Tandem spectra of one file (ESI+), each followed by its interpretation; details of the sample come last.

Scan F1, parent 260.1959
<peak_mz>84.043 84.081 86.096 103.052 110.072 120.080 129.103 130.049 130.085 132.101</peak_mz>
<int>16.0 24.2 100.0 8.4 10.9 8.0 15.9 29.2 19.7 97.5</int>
<annotation>"" "C5H10N+" "C5H12N+" "" "C5H8N3+" "C8H10N+" "" "C5H8NO3+" "C6H12NO2+" "C6H14NO2+"</annotation>
Interpretation: C12H26N3O3+; most likely C12H25N3O3 as [M+H]+. No structure assigned. Likely class: Carboxylic acids and derivatives. It comes off at 0.4 min.

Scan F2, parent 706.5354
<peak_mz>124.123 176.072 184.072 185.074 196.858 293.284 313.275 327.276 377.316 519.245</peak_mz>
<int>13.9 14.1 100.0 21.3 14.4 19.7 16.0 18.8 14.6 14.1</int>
<annotation>"" "" "C5H15NO4P+" "" "" "C20H37O+" "C19H37O3+" "" "" ""</annotation>
Interpretation: phosphatidylcholine; PC 30:0; C38H76NO8P; [M+H]+. It comes off at 8.5 min.

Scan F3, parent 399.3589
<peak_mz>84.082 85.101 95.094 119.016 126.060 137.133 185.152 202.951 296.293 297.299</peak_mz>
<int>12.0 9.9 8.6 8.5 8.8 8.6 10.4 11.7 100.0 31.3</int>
<annotation>"" "C6H13+" "" "" "" "C10H17+" "C11H21O2+" "" "C19H38NO+" ""</annotation>
Interpretation: C23H47N2O3+; most likely C23H46N2O3 as [M+H]+. No structure assigned. Likely class: Carboxylic acids and derivatives. It comes off at 6.7 min.
Structure candidates for C23H46N2O3 [M+H]+, most likely first: pendecamaine, CCCCCCCCCCCCCCCC(=O)NCCC[N+](C)(C)CC(=O)[O-]: 0.50; none of these: 0.50

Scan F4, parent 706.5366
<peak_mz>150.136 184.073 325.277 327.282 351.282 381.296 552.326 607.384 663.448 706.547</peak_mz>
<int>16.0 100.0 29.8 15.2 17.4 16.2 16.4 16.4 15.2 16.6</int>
<annotation>"" "C5H15NO4P+" "" "" "" "C23H41O4+" "" "" "" ""</annotation>
Interpretation: [M+H]+ of PC 30:0, C38H76NO8P (rule-based lipid annotation). It comes off at 9.2 min.

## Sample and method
Species named by the depositors: Homo sapiens
Mass spectrometer: maXis
Preparation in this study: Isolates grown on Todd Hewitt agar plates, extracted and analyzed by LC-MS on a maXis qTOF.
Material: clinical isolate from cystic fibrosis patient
Medium: Todd Hewitt agar
Study: CF Strains Todd Hewitt Agar
